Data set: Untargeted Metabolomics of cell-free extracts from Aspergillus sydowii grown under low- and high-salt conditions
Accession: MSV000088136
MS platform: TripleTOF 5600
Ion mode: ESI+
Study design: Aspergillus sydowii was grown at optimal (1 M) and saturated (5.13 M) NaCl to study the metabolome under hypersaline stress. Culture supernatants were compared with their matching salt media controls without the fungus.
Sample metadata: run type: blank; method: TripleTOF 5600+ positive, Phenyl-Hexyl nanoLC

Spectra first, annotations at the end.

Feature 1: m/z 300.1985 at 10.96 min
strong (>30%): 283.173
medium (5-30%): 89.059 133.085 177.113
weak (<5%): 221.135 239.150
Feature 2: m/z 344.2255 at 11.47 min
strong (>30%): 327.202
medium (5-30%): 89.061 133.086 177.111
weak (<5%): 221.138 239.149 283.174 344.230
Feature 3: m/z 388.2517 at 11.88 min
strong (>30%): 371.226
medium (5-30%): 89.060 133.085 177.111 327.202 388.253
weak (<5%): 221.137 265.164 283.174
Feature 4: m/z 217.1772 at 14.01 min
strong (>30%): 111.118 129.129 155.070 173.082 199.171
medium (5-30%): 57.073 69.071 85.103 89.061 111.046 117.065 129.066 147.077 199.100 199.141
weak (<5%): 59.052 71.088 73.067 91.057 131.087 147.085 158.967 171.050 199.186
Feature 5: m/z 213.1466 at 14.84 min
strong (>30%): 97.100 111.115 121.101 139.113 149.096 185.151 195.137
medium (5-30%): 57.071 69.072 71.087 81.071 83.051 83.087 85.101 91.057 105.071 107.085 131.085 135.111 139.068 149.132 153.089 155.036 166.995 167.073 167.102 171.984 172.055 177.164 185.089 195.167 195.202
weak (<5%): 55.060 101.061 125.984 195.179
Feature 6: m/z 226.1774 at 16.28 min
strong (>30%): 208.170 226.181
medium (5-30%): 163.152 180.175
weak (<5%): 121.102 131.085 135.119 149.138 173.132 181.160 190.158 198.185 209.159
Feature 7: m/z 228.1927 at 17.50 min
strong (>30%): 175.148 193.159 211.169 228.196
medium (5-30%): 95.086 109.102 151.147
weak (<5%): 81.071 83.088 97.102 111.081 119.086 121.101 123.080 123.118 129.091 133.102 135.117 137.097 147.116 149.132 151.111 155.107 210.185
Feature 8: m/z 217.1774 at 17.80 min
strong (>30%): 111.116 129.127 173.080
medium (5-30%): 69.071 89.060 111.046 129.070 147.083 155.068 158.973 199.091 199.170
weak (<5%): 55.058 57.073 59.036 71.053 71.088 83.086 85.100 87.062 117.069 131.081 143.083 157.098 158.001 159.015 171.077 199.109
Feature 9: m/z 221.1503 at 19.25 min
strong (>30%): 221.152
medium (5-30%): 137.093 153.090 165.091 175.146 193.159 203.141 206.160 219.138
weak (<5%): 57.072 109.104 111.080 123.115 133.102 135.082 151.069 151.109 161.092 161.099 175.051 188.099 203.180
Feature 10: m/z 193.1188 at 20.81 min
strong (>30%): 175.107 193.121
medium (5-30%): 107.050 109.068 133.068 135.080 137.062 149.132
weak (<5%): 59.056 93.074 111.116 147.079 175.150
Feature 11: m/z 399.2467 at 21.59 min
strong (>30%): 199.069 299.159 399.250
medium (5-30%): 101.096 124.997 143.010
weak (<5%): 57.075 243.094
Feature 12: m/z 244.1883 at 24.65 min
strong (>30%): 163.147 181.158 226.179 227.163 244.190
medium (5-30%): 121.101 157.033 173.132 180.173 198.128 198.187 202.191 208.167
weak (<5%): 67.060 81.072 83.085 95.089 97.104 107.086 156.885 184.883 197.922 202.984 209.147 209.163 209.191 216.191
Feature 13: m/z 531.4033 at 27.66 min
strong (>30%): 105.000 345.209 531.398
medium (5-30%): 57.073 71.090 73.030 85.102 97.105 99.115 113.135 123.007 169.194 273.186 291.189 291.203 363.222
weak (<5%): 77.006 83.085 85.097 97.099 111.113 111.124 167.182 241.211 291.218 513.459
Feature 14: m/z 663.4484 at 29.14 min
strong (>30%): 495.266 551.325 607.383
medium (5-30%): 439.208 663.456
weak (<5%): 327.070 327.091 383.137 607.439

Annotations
1 (300.1985): Main product ions: 283.173 C12H27O7+, 133.085 C6H13O3+. [M+NH4]+ of C12H26O7: Hexaethylene glycol, OCCOCCOCCOCCOCCOCCO. Likely class: Organooxygen compounds.
Ranked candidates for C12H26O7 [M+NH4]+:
  Hexaethylene glycol, OCCOCCOCCOCCOCCOCCO (0.95)
  none of these (0.05)
2 (344.2255): [M+NH4]+ of C14H30O8: heptaethylene glycol, OCCOCCOCCOCCOCCOCCOCCO. Likely class: Organooxygen compounds.
Ranked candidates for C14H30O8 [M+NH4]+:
  heptaethylene glycol, OCCOCCOCCOCCOCCOCCOCCO (0.97)
  none of these (0.03)
3 (388.2517): [M+NH4]+ of C16H34O9: Octaethylene glycol, OCCOCCOCCOCCOCCOCCOCCOCCO. Likely class: Organooxygen compounds.
Ranked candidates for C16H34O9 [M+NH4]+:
  Octaethylene glycol, OCCOCCOCCOCCOCCOCCOCCOCCO (0.91)
  none of these (0.09)
4 (217.1772): Ion C12H25O3+, likely [M+H]+ of C12H24O3; structure open.
Ranked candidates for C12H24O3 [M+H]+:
  CC(C)C(=O)OCC(C)(C)C(O)C(C)C (0.20)
  3-hydroxy-2,4,4-trimethylpentyl 2-methylpropanoate, CC(C)C(=O)OCC(C)C(O)C(C)(C)C (0.03)
  Propanoic acid, 2-methyl-, 2-ethyl-3-hydroxyhexyl ester, CCCC(O)C(CC)COC(=O)C(C)C (0.03)
  none of these (0.74)
5 (213.1466): Assigned ions: 149.096 C10H13O+, 139.113 C9H15O+, 121.101 C9H13+. Tentative composition C12H21O3+.
6 (226.1774): Composition C13H24NO2+; not identified further.
7 (228.1927): Assigned ions: 211.169 C13H23O2+, 193.159 C13H21O+, 175.148 C13H19+. Composition C13H26NO2+; not identified further. Likely class: Fatty Acyls.
8 (217.1774): Peaks explained: 199.170 C12H23O2+, 129.127 C8H17O+, 111.116 C8H15+. Ion C12H25O3+, likely [M+H]+ of C12H24O3; structure open.
Ranked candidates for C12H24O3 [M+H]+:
  CC(C)C(=O)OCC(C)(C)C(O)C(C)C (0.20)
  3-hydroxy-2,4,4-trimethylpentyl 2-methylpropanoate, CC(C)C(=O)OCC(C)C(O)C(C)(C)C (0.03)
  Propanoic acid, 2-methyl-, 2-ethyl-3-hydroxyhexyl ester, CCCC(O)C(CC)COC(=O)C(C)C (0.03)
  none of these (0.74)
9 (221.1503): Composition C14H21O2+; not identified further.
10 (193.1188): Unassigned.
11 (399.2467): Neutral formula C18H39O7P ([M+H]+); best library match Tri(butoxyethyl)phosphate, SMILES CCCCOCCOP(=O)(OCCOCCCC)OCCOCCCC. Compound class: Organic acids and derivatives / Organic phosphoric acids and derivatives.
12 (244.1883): Composition C13H26NO3+; not identified further.
Ranked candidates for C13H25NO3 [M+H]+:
  13-amino-13-oxotridecanoic acid, NC(=O)CCCCCCCCCCCC(=O)O (in silico) (0.11)
  none of these (0.89)
13 (531.4033): C30H58O5S, [M+H]+: CCCCCCCCCCCCOC(=O)CCSCCC(=O)OCCCCCCC(O)CCCCC or an isomer (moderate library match). Chain, branch and double-bond positions are not determined. Class: Organic acids and derivatives / Carboxylic acids and derivatives.
14 (663.4484): Level 2: Tris(2,4-di-tert-butylphenyl)phosphate | C42H63O4P | [M+H]+ | CC(C)(C)c1ccc(OP(=O)(Oc2ccc(C(C)(C)C)cc2C(C)(C)C)Oc2ccc(C(C)(C)C)cc2C(C)(C)C)c(C(C)(C)C)c1. Class: Organic phosphoric acids and derivatives.
